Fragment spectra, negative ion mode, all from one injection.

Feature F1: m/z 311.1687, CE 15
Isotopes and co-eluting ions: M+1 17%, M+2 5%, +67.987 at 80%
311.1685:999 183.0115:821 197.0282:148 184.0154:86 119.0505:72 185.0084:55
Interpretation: C17H27O3S-; most likely C17H28O3S as [M-H]-. No structure assigned. Likely class: Benzene and substituted derivatives. Estimated probability 0.99. Eluted at 574 s.
Peaks:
  119.0505: C8H7O-
  183.0115: C8H7O3S-
  197.0282: C9H9O3S-
  311.1685: precursor
Chance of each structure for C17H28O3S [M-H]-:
  4-undecan-3-ylbenzenesulfonic acid, CCCCCCCCC(CC)c1ccc(S(=O)(=O)O)cc1, p=13%
  4-undecan-6-ylbenzenesulfonic acid, CCCCCC(CCCCC)c1ccc(S(=O)(=O)O)cc1, p=11%
  C11-LAS, CCCCCCC(CCCC)c1ccc(S(=O)(=O)O)cc1, p=7%
  4-undecan-2-ylbenzenesulfonic acid, CCCCCCCCCC(C)c1ccc(S(=O)(=O)O)cc1, p=7%
  something else, p=62%

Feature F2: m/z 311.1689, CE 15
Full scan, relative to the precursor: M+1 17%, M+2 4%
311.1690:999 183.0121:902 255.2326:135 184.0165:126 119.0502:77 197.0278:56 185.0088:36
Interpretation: C17H27O3S-; most likely C17H28O3S as [M-H]-. No structure assigned. Likely class: Benzene and substituted derivatives. Estimated probability 0.98. Eluted at 582 s.
Peaks:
  119.0502: C8H7O-
  183.0121: C8H7O3S-
  197.0278: C9H9O3S-
  311.1690: precursor
Chance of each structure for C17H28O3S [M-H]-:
  4-undecan-3-ylbenzenesulfonic acid, CCCCCCCCC(CC)c1ccc(S(=O)(=O)O)cc1, p=13%
  4-undecan-6-ylbenzenesulfonic acid, CCCCCC(CCCCC)c1ccc(S(=O)(=O)O)cc1, p=11%
  C11-LAS, CCCCCCC(CCCC)c1ccc(S(=O)(=O)O)cc1, p=7%
  4-undecan-2-ylbenzenesulfonic acid, CCCCCCCCCC(C)c1ccc(S(=O)(=O)O)cc1, p=7%
  something else, p=62%

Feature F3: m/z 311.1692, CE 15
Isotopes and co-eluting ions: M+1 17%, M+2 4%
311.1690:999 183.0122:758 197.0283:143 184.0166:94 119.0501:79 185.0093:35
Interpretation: C17H27O3S-; most likely C17H28O3S as [M-H]-. No structure assigned. Likely class: Benzene and substituted derivatives. Estimated probability 0.99. Eluted at 589 s.
Peaks:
  119.0501: C8H7O-
  183.0122: C8H7O3S-
  197.0283: C9H9O3S-
  311.1690: precursor
Chance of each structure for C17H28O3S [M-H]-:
  4-undecan-3-ylbenzenesulfonic acid, CCCCCCCCC(CC)c1ccc(S(=O)(=O)O)cc1, p=13%
  4-undecan-6-ylbenzenesulfonic acid, CCCCCC(CCCCC)c1ccc(S(=O)(=O)O)cc1, p=11%
  C11-LAS, CCCCCCC(CCCC)c1ccc(S(=O)(=O)O)cc1, p=7%
  4-undecan-2-ylbenzenesulfonic acid, CCCCCCCCCC(C)c1ccc(S(=O)(=O)O)cc1, p=7%
  something else, p=62%

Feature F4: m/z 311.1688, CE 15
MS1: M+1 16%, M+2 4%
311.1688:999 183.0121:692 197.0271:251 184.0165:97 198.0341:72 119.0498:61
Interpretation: C17H27O3S-; most likely C17H28O3S as [M-H]-. No structure assigned. Estimated probability 0.98. Eluted at 596 s.
Peaks:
  119.0498: C8H7O-
  183.0121: C8H7O3S-
  197.0271: C9H9O3S-
  311.1688: precursor
Chance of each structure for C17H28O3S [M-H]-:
  4-undecan-3-ylbenzenesulfonic acid, CCCCCCCCC(CC)c1ccc(S(=O)(=O)O)cc1, p=5%
  4-undecan-6-ylbenzenesulfonic acid, CCCCCC(CCCCC)c1ccc(S(=O)(=O)O)cc1, p=5%
  C11-LAS, CCCCCCC(CCCC)c1ccc(S(=O)(=O)O)cc1, p=4%
  4-undecan-4-ylbenzenesulfonic acid, CCCCCCCC(CCC)c1ccc(S(=O)(=O)O)cc1 (in silico), p=3%
  something else, p=83%

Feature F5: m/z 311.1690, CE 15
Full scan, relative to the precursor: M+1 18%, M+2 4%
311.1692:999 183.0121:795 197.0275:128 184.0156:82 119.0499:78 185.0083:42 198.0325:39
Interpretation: C17H27O3S-; most likely C17H28O3S as [M-H]-. No structure assigned. Likely class: Benzene and substituted derivatives. Estimated probability 0.99. Eluted at 605 s.
Peaks:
  119.0499: C8H7O-
  183.0121: C8H7O3S-
  197.0275: C9H9O3S-
  311.1692: precursor
Chance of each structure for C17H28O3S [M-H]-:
  4-undecan-3-ylbenzenesulfonic acid, CCCCCCCCC(CC)c1ccc(S(=O)(=O)O)cc1, p=13%
  4-undecan-6-ylbenzenesulfonic acid, CCCCCC(CCCCC)c1ccc(S(=O)(=O)O)cc1, p=11%
  C11-LAS, CCCCCCC(CCCC)c1ccc(S(=O)(=O)O)cc1, p=7%
  4-undecan-2-ylbenzenesulfonic acid, CCCCCCCCCC(C)c1ccc(S(=O)(=O)O)cc1, p=7%
  something else, p=62%

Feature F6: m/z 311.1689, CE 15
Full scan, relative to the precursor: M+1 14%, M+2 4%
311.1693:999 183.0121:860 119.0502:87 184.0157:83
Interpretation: C17H27O3S-; most likely C17H28O3S as [M-H]-. No structure assigned. Likely class: Benzene and substituted derivatives. Estimated probability 0.99. Eluted at 613 s.
Peaks:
  119.0502: C8H7O-
  183.0121: C8H7O3S-
  311.1693: precursor
Chance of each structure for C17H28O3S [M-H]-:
  4-undecan-3-ylbenzenesulfonic acid, CCCCCCCCC(CC)c1ccc(S(=O)(=O)O)cc1, p=13%
  4-undecan-6-ylbenzenesulfonic acid, CCCCCC(CCCCC)c1ccc(S(=O)(=O)O)cc1, p=11%
  C11-LAS, CCCCCCC(CCCC)c1ccc(S(=O)(=O)O)cc1, p=7%
  4-undecan-2-ylbenzenesulfonic acid, CCCCCCCCCC(C)c1ccc(S(=O)(=O)O)cc1, p=7%
  something else, p=62%

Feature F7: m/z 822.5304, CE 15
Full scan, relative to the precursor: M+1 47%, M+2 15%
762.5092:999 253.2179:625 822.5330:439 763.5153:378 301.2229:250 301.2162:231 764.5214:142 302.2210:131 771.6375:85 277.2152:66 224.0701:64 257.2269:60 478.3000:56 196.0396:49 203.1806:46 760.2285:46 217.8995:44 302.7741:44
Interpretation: Fragments are those of a phosphatidylcholine. Mass fits PC 16:1_20:5, C44H76NO8P, as [M+HCOO]-. Eluted at 622 s.
Peaks:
  203.1806: C15H23-
  224.0701: C7H15NO5P-
  253.2179: C16H29O2-
  257.2269: C19H29-
  301.2162: C20H29O2-
  762.5092: C43H73NO8P- (C2H4O2 lost)
  822.5330: precursor

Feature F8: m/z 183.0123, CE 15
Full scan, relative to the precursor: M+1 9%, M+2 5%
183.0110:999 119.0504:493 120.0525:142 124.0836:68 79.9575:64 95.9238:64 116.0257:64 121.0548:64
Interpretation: The ion is C8H7O3S-. May be an in-source fragment. Estimated probability 0.98. Eluted at 627 s.
Peaks:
  119.0504: C8H7O- (O2S lost)
  183.0110: precursor

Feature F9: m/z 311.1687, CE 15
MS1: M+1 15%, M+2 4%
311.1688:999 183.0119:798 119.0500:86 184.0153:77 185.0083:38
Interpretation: C17H27O3S-; most likely C17H28O3S as [M-H]-. No structure assigned. Likely class: Benzene and substituted derivatives. Estimated probability 0.99. Eluted at 629 s.
Peaks:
  119.0500: C8H7O-
  183.0119: C8H7O3S-
  311.1688: precursor
Chance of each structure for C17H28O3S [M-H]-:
  4-undecan-3-ylbenzenesulfonic acid, CCCCCCCCC(CC)c1ccc(S(=O)(=O)O)cc1, p=13%
  4-undecan-6-ylbenzenesulfonic acid, CCCCCC(CCCCC)c1ccc(S(=O)(=O)O)cc1, p=11%
  C11-LAS, CCCCCCC(CCCC)c1ccc(S(=O)(=O)O)cc1, p=7%
  4-undecan-2-ylbenzenesulfonic acid, CCCCCCCCCC(C)c1ccc(S(=O)(=O)O)cc1, p=7%
  something else, p=62%

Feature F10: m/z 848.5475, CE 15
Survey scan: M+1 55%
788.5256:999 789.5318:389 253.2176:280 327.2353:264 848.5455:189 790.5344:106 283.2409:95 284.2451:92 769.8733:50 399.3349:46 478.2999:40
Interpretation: Level 3: PC 16:1_22:6 | C46H78NO8P | [M+HCOO]-. Eluted at 634 s.
Peaks:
  253.2176: C16H29O2-
  788.5256: C45H75NO8P- (C2H4O2 lost)
  848.5455: precursor

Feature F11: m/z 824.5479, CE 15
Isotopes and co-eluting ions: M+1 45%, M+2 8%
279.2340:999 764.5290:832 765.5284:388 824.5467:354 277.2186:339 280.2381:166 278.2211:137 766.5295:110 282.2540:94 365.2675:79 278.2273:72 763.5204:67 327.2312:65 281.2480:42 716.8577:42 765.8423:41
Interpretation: Fragments are those of a phosphatidylcholine. Mass fits PC 18:2_18:3, C44H78NO8P, as [M+HCOO]-. Eluted at 634 s.
Peaks:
  279.2340: C18H31O2-
  281.2480: C18H33O2-
  327.2312: C15H36O5P-
  824.5467: precursor

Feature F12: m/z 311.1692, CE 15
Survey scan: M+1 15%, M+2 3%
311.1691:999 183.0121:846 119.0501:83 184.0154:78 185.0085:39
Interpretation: C17H27O3S-; most likely C17H28O3S as [M-H]-. No structure assigned. Likely class: Benzene and substituted derivatives. Estimated probability 0.99. Eluted at 636 s.
Peaks:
  119.0501: C8H7O-
  183.0121: C8H7O3S-
  311.1691: precursor
Chance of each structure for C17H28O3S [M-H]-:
  4-undecan-3-ylbenzenesulfonic acid, CCCCCCCCC(CC)c1ccc(S(=O)(=O)O)cc1, p=13%
  4-undecan-6-ylbenzenesulfonic acid, CCCCCC(CCCCC)c1ccc(S(=O)(=O)O)cc1, p=11%
  C11-LAS, CCCCCCC(CCCC)c1ccc(S(=O)(=O)O)cc1, p=7%
  4-undecan-2-ylbenzenesulfonic acid, CCCCCCCCCC(C)c1ccc(S(=O)(=O)O)cc1, p=7%
  something else, p=62%

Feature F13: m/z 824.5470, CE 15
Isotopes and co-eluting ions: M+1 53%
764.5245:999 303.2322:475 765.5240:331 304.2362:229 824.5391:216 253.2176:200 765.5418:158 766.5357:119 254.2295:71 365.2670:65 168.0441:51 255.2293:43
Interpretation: Head-group and chain ions give phosphatidylcholine: PC 16:1_20:4, C44H78NO8P, [M+HCOO]-. Eluted at 643 s.
Peaks:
  168.0441: C4H11NO4P-
  253.2176: C16H29O2-
  303.2322: C20H31O2-
  764.5245: C43H75NO8P- (C2H4O2 lost)
  765.5418: C44H78O8P- (CHNO2 lost)
  824.5391: precursor

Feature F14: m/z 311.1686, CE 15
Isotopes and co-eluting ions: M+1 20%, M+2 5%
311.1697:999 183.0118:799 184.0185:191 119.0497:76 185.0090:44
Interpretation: C17H27O3S-; most likely C17H28O3S as [M-H]-. No structure assigned. Likely class: Benzene and substituted derivatives. Estimated probability 0.98. Eluted at 659 s.
Peaks:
  119.0497: C8H7O-
  183.0118: C8H7O3S-
  311.1697: precursor
Chance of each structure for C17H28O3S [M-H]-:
  4-undecan-3-ylbenzenesulfonic acid, CCCCCCCCC(CC)c1ccc(S(=O)(=O)O)cc1, p=13%
  4-undecan-6-ylbenzenesulfonic acid, CCCCCC(CCCCC)c1ccc(S(=O)(=O)O)cc1, p=11%
  C11-LAS, CCCCCCC(CCCC)c1ccc(S(=O)(=O)O)cc1, p=7%
  4-undecan-2-ylbenzenesulfonic acid, CCCCCCCCCC(C)c1ccc(S(=O)(=O)O)cc1, p=7%
  something else, p=62%

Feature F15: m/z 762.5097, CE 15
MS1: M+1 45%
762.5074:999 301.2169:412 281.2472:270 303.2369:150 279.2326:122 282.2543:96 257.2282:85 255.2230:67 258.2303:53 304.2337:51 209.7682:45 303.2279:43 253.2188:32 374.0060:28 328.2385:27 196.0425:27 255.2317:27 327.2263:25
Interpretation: Level 3: PE 18:1_20:5 | C43H74NO8P | [M-H]-. Eluted at 659 s.
Peaks:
  257.2282: C19H29-
  279.2326: C18H31O2-
  301.2169: C20H29O2-
  762.5074: precursor

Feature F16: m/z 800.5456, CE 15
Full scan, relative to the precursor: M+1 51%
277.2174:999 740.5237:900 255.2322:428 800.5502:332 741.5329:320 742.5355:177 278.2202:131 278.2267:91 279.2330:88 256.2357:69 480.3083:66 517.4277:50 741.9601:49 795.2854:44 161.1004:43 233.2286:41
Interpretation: Level 3: PC 16:0_18:3 | C42H78NO8P | [M+HCOO]-. Eluted at 662 s.
Peaks:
  255.2322: C16H31O2-
  277.2174: C18H29O2-
  279.2330: C18H31O2-
  480.3083: C23H47NO7P-
  517.4277: C33H57O4-
  740.5237: C41H75NO8P- (C2H4O2 lost)
  741.5329: C41H76NO8P-•
  800.5502: precursor

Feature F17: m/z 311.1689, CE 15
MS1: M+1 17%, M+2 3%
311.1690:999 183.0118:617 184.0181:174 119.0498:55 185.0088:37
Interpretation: C17H27O3S-; most likely C17H28O3S as [M-H]-. No structure assigned. Estimated probability 0.99. Eluted at 666 s.
Peaks:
  119.0498: C8H7O-
  183.0118: C8H7O3S-
  311.1690: precursor
Chance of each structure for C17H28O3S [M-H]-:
  4-undecan-3-ylbenzenesulfonic acid, CCCCCCCCC(CC)c1ccc(S(=O)(=O)O)cc1, p=13%
  4-undecan-6-ylbenzenesulfonic acid, CCCCCC(CCCCC)c1ccc(S(=O)(=O)O)cc1, p=11%
  C11-LAS, CCCCCCC(CCCC)c1ccc(S(=O)(=O)O)cc1, p=7%
  4-undecan-2-ylbenzenesulfonic acid, CCCCCCCCCC(C)c1ccc(S(=O)(=O)O)cc1, p=7%
  something else, p=62%

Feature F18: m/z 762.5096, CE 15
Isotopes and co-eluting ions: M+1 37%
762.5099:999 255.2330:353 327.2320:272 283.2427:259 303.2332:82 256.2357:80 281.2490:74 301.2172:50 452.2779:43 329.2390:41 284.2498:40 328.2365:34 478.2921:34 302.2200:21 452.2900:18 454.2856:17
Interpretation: [M-H]- of PE 16:0_22:6, C43H74NO8P (rule-based lipid annotation). Chain lengths come from the fragments; sn-positions and double-bond positions are open. Eluted at 667 s.
Peaks:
  255.2330: C16H31O2-
  281.2490: C18H33O2-
  283.2427: C21H31-
  301.2172: C20H29O2-
  303.2332: C20H31O2-
  452.2779: C21H43NO7P-
  762.5099: precursor

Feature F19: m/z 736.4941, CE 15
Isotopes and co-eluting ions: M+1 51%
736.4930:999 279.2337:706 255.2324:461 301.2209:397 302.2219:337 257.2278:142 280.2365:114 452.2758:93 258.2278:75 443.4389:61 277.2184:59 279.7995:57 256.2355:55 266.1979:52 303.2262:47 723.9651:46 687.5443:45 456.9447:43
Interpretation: Lipid: PE 18:2_18:3 (C41H72NO8P, [M-H]-). Eluted at 667 s.
Peaks:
  255.2324: C16H31O2-
  257.2278: C19H29-
  266.1979: C12H28NO5-
  277.2184: C18H29O2-
  279.2337: C18H31O2-
  736.4930: precursor

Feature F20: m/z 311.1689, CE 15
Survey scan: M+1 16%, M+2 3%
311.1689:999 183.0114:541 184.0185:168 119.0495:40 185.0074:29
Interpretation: C17H27O3S-; most likely C17H28O3S as [M-H]-. No structure assigned. Likely class: Benzene and substituted derivatives. Estimated probability 0.98. Eluted at 675 s.
Peaks:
  119.0495: C8H7O-
  183.0114: C8H7O3S-
  311.1689: precursor
Chance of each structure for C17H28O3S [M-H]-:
  4-undecan-3-ylbenzenesulfonic acid, CCCCCCCCC(CC)c1ccc(S(=O)(=O)O)cc1, p=13%
  4-undecan-6-ylbenzenesulfonic acid, CCCCCC(CCCCC)c1ccc(S(=O)(=O)O)cc1, p=11%
  C11-LAS, CCCCCCC(CCCC)c1ccc(S(=O)(=O)O)cc1, p=7%
  4-undecan-2-ylbenzenesulfonic acid, CCCCCCCCCC(C)c1ccc(S(=O)(=O)O)cc1, p=7%
  something else, p=62%

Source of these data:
MS platform: Waters SYNAPT G2-S
